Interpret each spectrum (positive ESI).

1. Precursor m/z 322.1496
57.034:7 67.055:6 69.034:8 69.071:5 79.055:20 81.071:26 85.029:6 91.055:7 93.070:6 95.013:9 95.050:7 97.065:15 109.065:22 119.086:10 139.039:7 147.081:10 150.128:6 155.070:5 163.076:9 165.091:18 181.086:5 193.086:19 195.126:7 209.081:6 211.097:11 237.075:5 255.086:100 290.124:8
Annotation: Likely formula C13H20O8 ([M+NH4]+, ion C13H24NO8+). Estimated probability 0.98. CE 27.5.
Annotated peaks: 57.034: C3H5O+ | 67.055: C5H7+ | 69.034: C4H5O+ | 69.071: C5H9+ | 79.055: C6H7+ | 81.071: C6H9+ | 85.029: C4H5O2+ | 91.055: C7H7+ | 93.070: C7H9+ | 95.013: C5H3O2+ | 95.050: C6H7O+ | 97.065: C6H9O+ | 109.065: C7H9O+ | 119.086: C9H11+ | 139.039: C7H7O3+ (loss of C6H17NO5) | 147.081: C10H11O+ (loss of C3H13NO7) | 150.128: C10H16N+ (loss of C3H8O8) | 155.070: C8H11O3+ (loss of C5H13NO5) | 163.076: C10H11O2+ (loss of C3H13NO6) | 165.091: C10H13O2+ (loss of C3H11NO6) | 181.086: C10H13O3+ (loss of C3H11NO5) | 193.086: C11H13O3+ (loss of C2H11NO5) | 209.081: C11H13O4+ (loss of C2H11NO4) | 211.097: C11H15O4+ (loss of C2H9NO4) | 255.086: C12H15O6+ (loss of CH9NO2) | 290.124: C12H20NO7+ (loss of CH4O)

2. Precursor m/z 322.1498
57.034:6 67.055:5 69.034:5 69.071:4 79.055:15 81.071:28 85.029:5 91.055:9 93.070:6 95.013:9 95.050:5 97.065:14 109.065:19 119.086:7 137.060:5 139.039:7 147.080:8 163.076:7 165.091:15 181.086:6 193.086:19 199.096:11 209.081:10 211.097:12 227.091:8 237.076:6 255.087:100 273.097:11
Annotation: Likely formula C13H20O8 ([M+NH4]+, ion C13H24NO8+). Estimated probability 0.99. CE 27.5.
Annotated peaks: 57.034: C3H5O+ | 67.055: C5H7+ | 69.034: C4H5O+ | 69.071: C5H9+ | 79.055: C6H7+ | 81.071: C6H9+ | 85.029: C4H5O2+ | 91.055: C7H7+ | 93.070: C7H9+ | 95.013: C5H3O2+ | 95.050: C6H7O+ | 97.065: C6H9O+ | 109.065: C7H9O+ | 119.086: C9H11+ | 137.060: C8H9O2+ (loss of C5H15NO6) | 139.039: C7H7O3+ (loss of C6H17NO5) | 147.080: C10H11O+ (loss of C3H13NO7) | 163.076: C10H11O2+ (loss of C3H13NO6) | 165.091: C10H13O2+ (loss of C3H11NO6) | 181.086: C10H13O3+ (loss of C3H11NO5) | 193.086: C11H13O3+ (loss of C2H11NO5) | 199.096: C10H15O4+ (loss of C3H9NO4) | 209.081: C11H13O4+ (loss of C2H11NO4) | 211.097: C11H15O4+ (loss of C2H9NO4) | 227.091: C11H15O5+ (loss of C2H9NO3) | 237.076: C12H13O5+ (loss of CH11NO3) | 255.087: C12H15O6+ (loss of CH9NO2)

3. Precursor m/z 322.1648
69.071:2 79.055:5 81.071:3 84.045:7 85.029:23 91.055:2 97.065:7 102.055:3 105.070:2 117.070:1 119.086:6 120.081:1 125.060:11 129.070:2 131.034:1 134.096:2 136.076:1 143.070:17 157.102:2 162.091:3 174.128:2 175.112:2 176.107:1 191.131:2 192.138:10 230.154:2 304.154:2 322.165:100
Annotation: Likely formula C17H23NO5 ([M+H]+, ion C17H24NO5+). Estimated probability 0.84. CE 27.5.
Annotated peaks: 69.071: C5H9+ | 79.055: C6H7+ | 81.071: C6H9+ | 84.045: C4H6NO+ | 85.029: C4H5O2+ | 91.055: C7H7+ | 97.065: C6H9O+ | 102.055: C4H8NO2+ | 105.070: C8H9+ | 117.070: C9H9+ | 119.086: C9H11+ | 120.081: C8H10N+ | 125.060: C7H9O2+ (loss of C10H15NO3) | 129.070: C10H9+ (loss of C7H15NO5) | 131.034: C5H7O4+ (loss of C12H17NO) | 134.096: C9H12N+ (loss of C8H12O5) | 136.076: C8H10NO+ (loss of C9H14O4) | 143.070: C7H11O3+ (loss of C10H13NO2) | 157.102: C12H13+ (loss of C5H11NO5) | 162.091: C10H12NO+ (loss of C7H12O4) | 174.128: C12H16N+ (loss of C5H8O5) | 175.112: C12H15O+ (loss of C5H9NO4) | 176.107: C11H14NO+ (loss of C6H10O4) | 192.138: C12H18NO+ (loss of C5H6O4) | 230.154: C15H20NO+ (loss of C2H4O4) | 322.165: precursor

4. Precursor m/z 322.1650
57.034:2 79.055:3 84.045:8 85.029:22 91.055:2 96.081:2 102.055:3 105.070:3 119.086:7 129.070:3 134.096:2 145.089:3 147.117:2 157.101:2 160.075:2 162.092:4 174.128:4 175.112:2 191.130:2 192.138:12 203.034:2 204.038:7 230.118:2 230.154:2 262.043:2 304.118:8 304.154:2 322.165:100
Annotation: Composition C17H24NO5+; not identified further. Estimated probability 0.98. CE 27.5.
Annotated peaks: 57.034: C3H5O+ | 79.055: C6H7+ | 84.045: C4H6NO+ | 85.029: C4H5O2+ | 91.055: C7H7+ | 96.081: C6H10N+ | 102.055: C4H8NO2+ | 105.070: C8H9+ | 119.086: C9H11+ | 129.070: C10H9+ (loss of C7H15NO5) | 134.096: C9H12N+ (loss of C8H12O5) | 145.089: C10H11N+• | 147.117: C11H15+ (loss of C6H9NO5) | 157.101: C12H13+ (loss of C5H11NO5) | 160.075: C10H10NO+ (loss of C7H14O4) | 162.092: C10H12NO+ (loss of C7H12O4) | 174.128: C12H16N+ (loss of C5H8O5) | 175.112: C12H15O+ (loss of C5H9NO4) | 192.138: C12H18NO+ (loss of C5H6O4) | 230.118: C14H16NO2+ (loss of C3H8O3) | 230.154: C15H20NO+ (loss of C2H4O4) | 304.154: C17H22NO4+ (loss of H2O) | 322.165: precursor

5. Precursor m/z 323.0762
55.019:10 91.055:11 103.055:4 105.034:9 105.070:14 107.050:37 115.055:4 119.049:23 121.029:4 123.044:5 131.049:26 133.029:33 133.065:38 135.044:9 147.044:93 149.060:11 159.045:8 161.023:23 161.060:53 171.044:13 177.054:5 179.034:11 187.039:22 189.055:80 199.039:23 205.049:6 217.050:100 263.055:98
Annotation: Likely formula C15H14O8 ([M+H]+, ion C15H15O8+). Estimated probability 0.98. CE 27.5.
Annotated peaks: 55.019: C3H3O+ | 91.055: C7H7+ | 103.055: C8H7+ | 105.034: C7H5O+ | 105.070: C8H9+ | 107.050: C7H7O+ | 115.055: C9H7+ | 119.049: C8H7O+ | 123.044: C7H7O2+ | 131.049: C9H7O+ (loss of C6H8O7) | 133.029: C8H5O2+ (loss of C7H10O6) | 133.065: C9H9O+ (loss of C6H6O7) | 135.044: C8H7O2+ (loss of C7H8O6) | 147.044: C9H7O2+ (loss of C6H8O6) | 149.060: C9H9O2+ (loss of C6H6O6) | 159.045: C10H7O2+ (loss of C5H8O6) | 161.023: C9H5O3+ (loss of C6H10O5) | 161.060: C10H9O2+ (loss of C5H6O6) | 171.044: C11H7O2+ (loss of C4H8O6) | 177.054: C10H9O3+ (loss of C5H6O5) | 179.034: C9H7O4+ (loss of C6H8O4) | 187.039: C11H7O3+ (loss of C4H8O5) | 189.055: C11H9O3+ (loss of C4H6O5) | 199.039: C12H7O3+ (loss of C3H8O5) | 205.049: C11H9O4+ (loss of C4H6O4) | 217.050: C12H9O4+ (loss of C3H6O4) | 263.055: C13H11O6+ (loss of C2H4O2)
Candidates for C15H14O8 [M+H]+, with the chance of each: O=C1CC(c2ccc(O)cc2)C2(O1)C(=O)OC1C(O)COC12O (0.38) | O=C1OC(CO)(C(=O)C=Cc2ccccc2O)C(=O)OC1CO (0.03) | none of these (0.59)

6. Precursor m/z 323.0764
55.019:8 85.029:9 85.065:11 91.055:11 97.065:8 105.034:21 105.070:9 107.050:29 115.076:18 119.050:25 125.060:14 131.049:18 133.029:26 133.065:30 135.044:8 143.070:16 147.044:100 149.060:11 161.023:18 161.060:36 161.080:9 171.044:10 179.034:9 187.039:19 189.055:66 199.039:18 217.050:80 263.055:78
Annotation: Likely formula C15H14O8 ([M+H]+, ion C15H15O8+). Estimated probability 0.97. CE 27.5.
Annotated peaks: 55.019: C3H3O+ | 85.029: C4H5O2+ | 85.065: C5H9O+ | 91.055: C7H7+ | 97.065: C6H9O+ | 105.034: C7H5O+ | 105.070: C8H9+ | 107.050: C7H7O+ | 119.050: C8H7O+ | 125.060: C7H9O2+ (loss of C8H6O6) | 131.049: C9H7O+ (loss of C6H8O7) | 133.029: C8H5O2+ (loss of C7H10O6) | 133.065: C9H9O+ (loss of C6H6O7) | 135.044: C8H7O2+ (loss of C7H8O6) | 143.070: C7H11O3+ (loss of C8H4O5) | 147.044: C9H7O2+ (loss of C6H8O6) | 149.060: C9H9O2+ (loss of C6H6O6) | 161.023: C9H5O3+ (loss of C6H10O5) | 161.060: C10H9O2+ (loss of C5H6O6) | 171.044: C11H7O2+ (loss of C4H8O6) | 179.034: C9H7O4+ (loss of C6H8O4) | 187.039: C11H7O3+ (loss of C4H8O5) | 189.055: C11H9O3+ (loss of C4H6O5) | 199.039: C12H7O3+ (loss of C3H8O5) | 217.050: C12H9O4+ (loss of C3H6O4) | 263.055: C13H11O6+ (loss of C2H4O2)
Candidates for C15H14O8 [M+H]+, with the chance of each: O=C1CC(c2ccc(O)cc2)C2(O1)C(=O)OC1C(O)COC12O (0.38) | O=C1OC(CO)(C(=O)C=Cc2ccccc2O)C(=O)OC1CO (0.03) | none of these (0.59)

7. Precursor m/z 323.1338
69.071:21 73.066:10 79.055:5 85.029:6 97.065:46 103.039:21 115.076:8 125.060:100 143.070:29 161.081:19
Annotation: Composition C13H23O9+; not identified further. Estimated probability 0.97. CE 27.5.
Annotated peaks: 69.071: C5H9+ | 73.066: C4H9O+ | 79.055: C6H7+ | 85.029: C4H5O2+ | 97.065: C6H9O+ | 103.039: C4H7O3+ | 115.076: C6H11O2+ | 125.060: C7H9O2+ (loss of C6H14O7) | 143.070: C7H11O3+ (loss of C6H12O6) | 161.081: C7H13O4+ (loss of C6H10O5)

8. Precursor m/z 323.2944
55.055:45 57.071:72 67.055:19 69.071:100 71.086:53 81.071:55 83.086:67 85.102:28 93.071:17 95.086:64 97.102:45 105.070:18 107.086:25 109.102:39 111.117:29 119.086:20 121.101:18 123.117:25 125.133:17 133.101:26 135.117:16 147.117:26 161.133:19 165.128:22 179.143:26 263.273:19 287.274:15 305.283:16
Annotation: Composition C21H39O2+; not identified further. Estimated probability 1.00. CE 27.5.
Annotated peaks: 55.055: C4H7+ | 57.071: C4H9+ | 67.055: C5H7+ | 69.071: C5H9+ | 71.086: C5H11+ | 81.071: C6H9+ | 83.086: C6H11+ | 85.102: C6H13+ | 93.071: C7H9+ | 95.086: C7H11+ | 97.102: C7H13+ | 105.070: C8H9+ | 107.086: C8H11+ | 109.102: C8H13+ | 111.117: C8H15+ | 119.086: C9H11+ | 121.101: C9H13+ | 123.117: C9H15+ | 125.133: C9H17+ (loss of C12H22O2) | 133.101: C10H13+ (loss of C11H26O2) | 135.117: C10H15+ (loss of C11H24O2) | 147.117: C11H15+ (loss of C10H24O2) | 161.133: C12H17+ (loss of C9H22O2) | 165.128: C11H17O+ (loss of C10H22O) | 179.143: C12H19O+ (loss of C9H20O) | 263.273: C19H35+ (loss of C2H4O2) | 287.274: C21H35+ (loss of 2 H2O)

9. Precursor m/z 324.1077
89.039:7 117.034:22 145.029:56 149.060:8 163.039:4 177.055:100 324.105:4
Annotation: Composition C15H18NO7+; not identified further. Estimated probability 1.00. CE 27.5.
Annotated peaks: 89.039: C7H5+ | 117.034: C8H5O+ | 145.029: C9H5O2+ (loss of C6H13NO5) | 149.060: C9H9O2+ (loss of C6H9NO5) | 163.039: C9H7O3+ (loss of C6H11NO4) | 177.055: C10H9O3+ (loss of C5H9NO4)

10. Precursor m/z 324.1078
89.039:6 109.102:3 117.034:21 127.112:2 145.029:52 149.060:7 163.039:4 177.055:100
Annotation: Composition C15H18NO7+; not identified further. Estimated probability 1.00. CE 27.5.
Annotated peaks: 89.039: C7H5+ | 117.034: C8H5O+ | 145.029: C9H5O2+ (loss of C6H13NO5) | 149.060: C9H9O2+ (loss of C6H9NO5) | 163.039: C9H7O3+ (loss of C6H11NO4) | 177.055: C10H9O3+ (loss of C5H9NO4)

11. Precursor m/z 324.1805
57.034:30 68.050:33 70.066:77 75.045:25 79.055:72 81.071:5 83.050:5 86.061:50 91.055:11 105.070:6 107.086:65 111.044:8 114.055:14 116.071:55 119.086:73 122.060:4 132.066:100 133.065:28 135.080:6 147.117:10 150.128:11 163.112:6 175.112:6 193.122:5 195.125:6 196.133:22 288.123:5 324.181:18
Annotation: Likely formula C17H25NO5 ([M+H]+, ion C17H26NO5+). Likely class: Carboxylic acids and derivatives. Estimated probability 0.92. CE 27.5.
Annotated peaks: 57.034: C3H5O+ | 68.050: C4H6N+ | 70.066: C4H8N+ | 75.045: C3H7O2+ | 79.055: C6H7+ | 81.071: C6H9+ | 83.050: C5H7O+ | 86.061: C4H8NO+ | 91.055: C7H7+ | 105.070: C8H9+ | 107.086: C8H11+ | 111.044: C6H7O2+ | 114.055: C5H8NO2+ | 116.071: C5H10NO2+ | 119.086: C9H11+ | 122.060: C7H8NO+ | 132.066: C5H10NO3+ (loss of C12H16O2) | 133.065: C9H9O+ (loss of C8H17NO4) | 135.080: C9H11O+ (loss of C8H15NO4) | 147.117: C11H15+ (loss of C6H11NO5) | 150.128: C10H16N+ (loss of C7H10O5) | 163.112: C11H15O+ (loss of C6H11NO4) | 175.112: C12H15O+ (loss of C5H11NO4) | 193.122: C12H17O2+ (loss of C5H9NO3) | 196.133: C11H18NO2+ (loss of C6H8O3) | 324.181: precursor

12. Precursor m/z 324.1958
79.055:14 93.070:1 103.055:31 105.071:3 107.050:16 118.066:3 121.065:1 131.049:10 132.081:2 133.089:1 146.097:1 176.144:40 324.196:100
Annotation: Composition C21H26NO2+; not identified further. Estimated probability 0.99. CE 27.5.
Annotated peaks: 79.055: C6H7+ | 103.055: C8H7+ | 105.071: C8H9+ | 107.050: C7H7O+ | 118.066: C8H8N+ | 131.049: C9H7O+ (loss of C12H19NO) | 132.081: C9H10N+ (loss of C12H16O2) | 176.144: C12H18N+ (loss of C9H8O2) | 324.196: precursor

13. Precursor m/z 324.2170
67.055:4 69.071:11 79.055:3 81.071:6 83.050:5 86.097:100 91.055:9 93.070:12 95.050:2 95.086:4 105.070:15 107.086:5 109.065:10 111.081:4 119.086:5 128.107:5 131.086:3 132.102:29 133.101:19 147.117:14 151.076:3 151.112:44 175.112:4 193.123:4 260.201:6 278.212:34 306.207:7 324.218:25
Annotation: Putatively JA-L-Ile (C18H29NO4, [M+H]+): CC(CC)C(NC(=O)CC1CCC(=O)C1CC=CCC)C(=O)O No standard was run, so an isomer is possible. CE 27.5.
Annotated peaks: 67.055: C5H7+ | 69.071: C5H9+ | 79.055: C6H7+ | 81.071: C6H9+ | 83.050: C5H7O+ | 86.097: C5H12N+ | 91.055: C7H7+ | 93.070: C7H9+ | 95.050: C6H7O+ | 95.086: C7H11+ | 105.070: C8H9+ | 107.086: C8H11+ | 109.065: C7H9O+ | 111.081: C7H11O+ | 119.086: C9H11+ | 128.107: C7H14NO+ (loss of C11H16O3) | 131.086: C10H11+ (loss of C8H19NO4) | 132.102: C6H14NO2+ (loss of C12H16O2) | 133.101: C10H13+ (loss of C8H17NO4) | 147.117: C11H15+ (loss of C7H15NO4) | 151.112: C10H15O+ (loss of C8H15NO3) | 175.112: C12H15O+ (loss of C6H15NO3) | 193.123: C12H17O2+ (loss of C6H13NO2) | 260.201: C17H26NO+ (loss of CH2O2 + H2O) | 278.212: C17H28NO2+ (loss of CH2O2) | 306.207: C18H28NO3+ (loss of H2O) | 324.218: precursor

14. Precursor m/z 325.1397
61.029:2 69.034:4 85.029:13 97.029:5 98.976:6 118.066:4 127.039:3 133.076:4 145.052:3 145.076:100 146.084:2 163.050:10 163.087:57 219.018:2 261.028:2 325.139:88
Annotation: Likely formula C15H20N2O6 ([M+H]+, ion C15H21N2O6+). Estimated probability 0.96. CE 27.5.
Annotated peaks: 69.034: C4H5O+ | 85.029: C4H5O2+ | 97.029: C5H5O2+ | 118.066: C8H8N+ | 133.076: C8H9N2+ (loss of C7H12O6) | 145.076: C9H9N2+ (loss of C6H12O6) | 163.050: C8H7N2O2+ (loss of C7H14O4) | 163.087: C9H11N2O+ (loss of C6H10O5) | 325.139: precursor
Candidates for C15H20N2O6 [M+H]+, with the chance of each: Cc1ccc2nc(COC3OC(CO)C(O)C(O)C3O)[nH]c2c1 (in silico) (0.14) | none of these (0.86)

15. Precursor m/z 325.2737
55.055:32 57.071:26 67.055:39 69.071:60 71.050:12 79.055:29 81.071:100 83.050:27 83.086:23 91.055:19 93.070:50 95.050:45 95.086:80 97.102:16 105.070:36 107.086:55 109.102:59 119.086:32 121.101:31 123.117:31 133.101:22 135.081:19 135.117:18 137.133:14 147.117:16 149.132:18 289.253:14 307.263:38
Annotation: Composition C20H37O3+; not identified further. Estimated probability 1.00. CE 27.5.
Annotated peaks: 55.055: C4H7+ | 57.071: C4H9+ | 67.055: C5H7+ | 69.071: C5H9+ | 71.050: C4H7O+ | 79.055: C6H7+ | 81.071: C6H9+ | 83.050: C5H7O+ | 83.086: C6H11+ | 91.055: C7H7+ | 93.070: C7H9+ | 95.050: C6H7O+ | 95.086: C7H11+ | 97.102: C7H13+ | 105.070: C8H9+ | 107.086: C8H11+ | 109.102: C8H13+ | 119.086: C9H11+ | 121.101: C9H13+ | 123.117: C9H15+ | 133.101: C10H13+ (loss of C10H24O3) | 135.081: C9H11O+ (loss of C11H26O2) | 135.117: C10H15+ (loss of C10H22O3) | 137.133: C10H17+ (loss of C10H20O3) | 147.117: C11H15+ (loss of C9H22O3) | 149.132: C11H17+ (loss of C9H20O3) | 289.253: C20H33O+ (loss of 2 H2O)

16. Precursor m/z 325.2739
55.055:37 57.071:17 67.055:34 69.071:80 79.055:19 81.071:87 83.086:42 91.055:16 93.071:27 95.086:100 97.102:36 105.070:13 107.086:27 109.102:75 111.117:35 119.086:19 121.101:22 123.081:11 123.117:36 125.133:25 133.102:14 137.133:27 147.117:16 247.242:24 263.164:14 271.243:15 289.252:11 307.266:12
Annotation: Composition C20H37O3+; not identified further. Estimated probability 1.00. CE 27.5.
Annotated peaks: 55.055: C4H7+ | 57.071: C4H9+ | 67.055: C5H7+ | 69.071: C5H9+ | 79.055: C6H7+ | 81.071: C6H9+ | 83.086: C6H11+ | 91.055: C7H7+ | 93.071: C7H9+ | 95.086: C7H11+ | 97.102: C7H13+ | 105.070: C8H9+ | 107.086: C8H11+ | 109.102: C8H13+ | 111.117: C8H15+ | 119.086: C9H11+ | 121.101: C9H13+ | 123.081: C8H11O+ | 123.117: C9H15+ | 125.133: C9H17+ | 133.102: C10H13+ (loss of C10H24O3) | 137.133: C10H17+ (loss of C10H20O3) | 147.117: C11H15+ (loss of C9H22O3) | 247.242: C18H31+ (loss of C2H6O3) | 271.243: C20H31+ (loss of 3 H2O)

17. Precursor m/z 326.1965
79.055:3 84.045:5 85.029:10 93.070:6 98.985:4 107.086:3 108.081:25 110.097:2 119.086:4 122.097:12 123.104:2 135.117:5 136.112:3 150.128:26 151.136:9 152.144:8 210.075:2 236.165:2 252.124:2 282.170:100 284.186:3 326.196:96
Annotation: Precursor ion composition C17H28NO5+; no structure assigned. CE 27.5.
Annotated peaks: 84.045: C4H6NO+ | 85.029: C4H5O2+ | 93.070: C7H9+ | 108.081: C7H10N+ | 119.086: C9H11+ | 122.097: C8H12N+ | 135.117: C10H15+ (loss of C7H13NO5) | 150.128: C10H16N+ (loss of C7H12O5) | 152.144: C10H18N+ (loss of C7H10O5) | 282.170: C15H24NO4+ (loss of C2H4O) | 326.196: precursor

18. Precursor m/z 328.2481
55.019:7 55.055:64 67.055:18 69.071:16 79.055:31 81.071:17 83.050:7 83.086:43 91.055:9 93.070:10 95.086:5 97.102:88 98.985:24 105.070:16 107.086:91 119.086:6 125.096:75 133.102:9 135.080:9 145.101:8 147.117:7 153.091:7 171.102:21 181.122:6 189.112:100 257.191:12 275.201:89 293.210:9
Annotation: Composition C18H34NO4+; not identified further. Estimated probability 0.93. CE 27.5.
Annotated peaks: 55.019: C3H3O+ | 55.055: C4H7+ | 67.055: C5H7+ | 69.071: C5H9+ | 79.055: C6H7+ | 81.071: C6H9+ | 83.050: C5H7O+ | 83.086: C6H11+ | 91.055: C7H7+ | 93.070: C7H9+ | 95.086: C7H11+ | 97.102: C7H13+ | 105.070: C8H9+ | 107.086: C8H11+ | 119.086: C9H11+ | 125.096: C8H13O+ | 133.102: C10H13+ (loss of C8H21NO4) | 135.080: C9H11O+ (loss of C9H23NO3) | 145.101: C11H13+ (loss of C7H21NO4) | 147.117: C11H15+ (loss of C7H19NO4) | 153.091: C9H13O2+ (loss of C9H21NO2) | 171.102: C9H15O3+ (loss of C9H19NO) | 181.122: C11H17O2+ (loss of C7H17NO2) | 189.112: C9H17O4+ (loss of C9H17N) | 257.191: C18H25O+ (loss of H9NO3) | 275.201: C18H27O2+ (loss of 2 H2O + NH3)

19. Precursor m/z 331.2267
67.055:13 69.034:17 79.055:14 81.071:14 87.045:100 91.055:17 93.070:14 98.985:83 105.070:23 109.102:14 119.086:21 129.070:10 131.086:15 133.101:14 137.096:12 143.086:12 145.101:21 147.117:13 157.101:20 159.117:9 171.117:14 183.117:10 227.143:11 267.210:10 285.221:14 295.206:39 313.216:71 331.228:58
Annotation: Composition C21H31O3+; not identified further. Estimated probability 1.00. CE 27.5.
Annotated peaks: 67.055: C5H7+ | 69.034: C4H5O+ | 79.055: C6H7+ | 81.071: C6H9+ | 87.045: C4H7O2+ | 91.055: C7H7+ | 93.070: C7H9+ | 105.070: C8H9+ | 109.102: C8H13+ | 119.086: C9H11+ | 129.070: C10H9+ | 131.086: C10H11+ | 133.101: C10H13+ (loss of C11H18O3) | 137.096: C9H13O+ (loss of C12H18O2) | 143.086: C11H11+ (loss of C10H20O3) | 145.101: C11H13+ (loss of C10H18O3) | 147.117: C11H15+ (loss of C10H16O3) | 157.101: C12H13+ (loss of C9H18O3) | 159.117: C12H15+ (loss of C9H16O3) | 171.117: C13H15+ (loss of C8H16O3) | 183.117: C14H15+ (loss of C7H16O3) | 227.143: C16H19O+ (loss of C5H12O2) | 285.221: C20H29O+ (loss of CH2O2) | 295.206: C21H27O+ (loss of 2 H2O) | 313.216: C21H29O2+ (loss of H2O) | 331.228: precursor

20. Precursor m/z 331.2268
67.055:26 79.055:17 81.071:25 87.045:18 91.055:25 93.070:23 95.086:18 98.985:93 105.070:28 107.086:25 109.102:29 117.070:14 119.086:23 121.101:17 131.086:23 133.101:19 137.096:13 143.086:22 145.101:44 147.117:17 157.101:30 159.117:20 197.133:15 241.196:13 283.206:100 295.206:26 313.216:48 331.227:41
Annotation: Composition C21H31O3+; not identified further. Estimated probability 1.00. CE 27.5.
Annotated peaks: 67.055: C5H7+ | 79.055: C6H7+ | 81.071: C6H9+ | 87.045: C4H7O2+ | 91.055: C7H7+ | 93.070: C7H9+ | 95.086: C7H11+ | 105.070: C8H9+ | 107.086: C8H11+ | 109.102: C8H13+ | 117.070: C9H9+ | 119.086: C9H11+ | 121.101: C9H13+ | 131.086: C10H11+ | 133.101: C10H13+ (loss of C11H18O3) | 137.096: C9H13O+ (loss of C12H18O2) | 143.086: C11H11+ (loss of C10H20O3) | 145.101: C11H13+ (loss of C10H18O3) | 147.117: C11H15+ (loss of C10H16O3) | 157.101: C12H13+ (loss of C9H18O3) | 159.117: C12H15+ (loss of C9H16O3) | 197.133: C15H17+ (loss of C6H14O3) | 241.196: C18H25+ (loss of C3H6O3) | 283.206: C20H27O+ (loss of CH4O2) | 295.206: C21H27O+ (loss of 2 H2O) | 313.216: C21H29O2+ (loss of H2O) | 331.227: precursor

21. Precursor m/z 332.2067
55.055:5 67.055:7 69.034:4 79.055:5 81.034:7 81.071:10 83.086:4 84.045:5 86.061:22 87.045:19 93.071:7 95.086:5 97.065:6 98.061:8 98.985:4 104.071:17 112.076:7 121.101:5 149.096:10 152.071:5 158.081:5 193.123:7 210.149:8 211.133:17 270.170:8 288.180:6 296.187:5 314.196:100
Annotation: Likely formula C16H29NO6 ([M+H]+, ion C16H30NO6+). Estimated probability 0.78. CE 27.5.
Annotated peaks: 55.055: C4H7+ | 67.055: C5H7+ | 69.034: C4H5O+ | 79.055: C6H7+ | 81.034: C5H5O+ | 81.071: C6H9+ | 83.086: C6H11+ | 84.045: C4H6NO+ | 86.061: C4H8NO+ | 87.045: C4H7O2+ | 93.071: C7H9+ | 95.086: C7H11+ | 97.065: C6H9O+ | 98.061: C5H8NO+ | 104.071: C4H10NO2+ | 112.076: C6H10NO+ | 121.101: C9H13+ | 149.096: C10H13O+ (loss of C6H17NO5) | 152.071: C8H10NO2+ (loss of C8H20O4) | 158.081: C7H12NO3+ (loss of C9H18O3) | 210.149: C12H20NO2+ (loss of C4H10O4) | 211.133: C12H19O3+ (loss of C4H11NO3) | 296.187: C16H26NO4+ (loss of 2 H2O) | 314.196: C16H28NO5+ (loss of H2O)

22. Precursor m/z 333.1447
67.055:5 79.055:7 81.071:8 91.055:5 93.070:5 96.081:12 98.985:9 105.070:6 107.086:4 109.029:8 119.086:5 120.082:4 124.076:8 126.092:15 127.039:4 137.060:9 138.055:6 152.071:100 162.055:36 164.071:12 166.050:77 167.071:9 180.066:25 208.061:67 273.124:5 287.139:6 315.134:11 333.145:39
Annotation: Likely formula C17H20N2O5 ([M+H]+, ion C17H21N2O5+). Estimated probability 0.80. CE 27.5.
Annotated peaks: 67.055: C5H7+ | 79.055: C6H7+ | 81.071: C6H9+ | 91.055: C7H7+ | 93.070: C7H9+ | 96.081: C6H10N+ | 105.070: C8H9+ | 107.086: C8H11+ | 109.029: C6H5O2+ | 119.086: C9H11+ | 120.082: C8H10N+ | 124.076: C7H10NO+ | 126.092: C7H12NO+ | 127.039: C6H7O3+ | 137.060: C8H9O2+ (loss of C9H12N2O3) | 138.055: C7H8NO2+ (loss of C10H13NO3) | 152.071: C8H10NO2+ (loss of C9H11NO3) | 162.055: C9H8NO2+ (loss of C8H13NO3) | 164.071: C9H10NO2+ (loss of C8H11NO3) | 166.050: C8H8NO3+ (loss of C9H13NO2) | 167.071: C9H11O3+ (loss of C8H10N2O2) | 180.066: C9H10NO3+ (loss of C8H11NO2) | 208.061: C10H10NO4+ (loss of C7H11NO) | 273.124: C15H17N2O3+ (loss of C2H4O2) | 315.134: C17H19N2O4+ (loss of H2O) | 333.145: precursor

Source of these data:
Study organism: Melia azedarach
Mass spectrometer: Q Exactive
Title: Reference metabolome of Melia azedarach, several tissues, redundant spectra removed
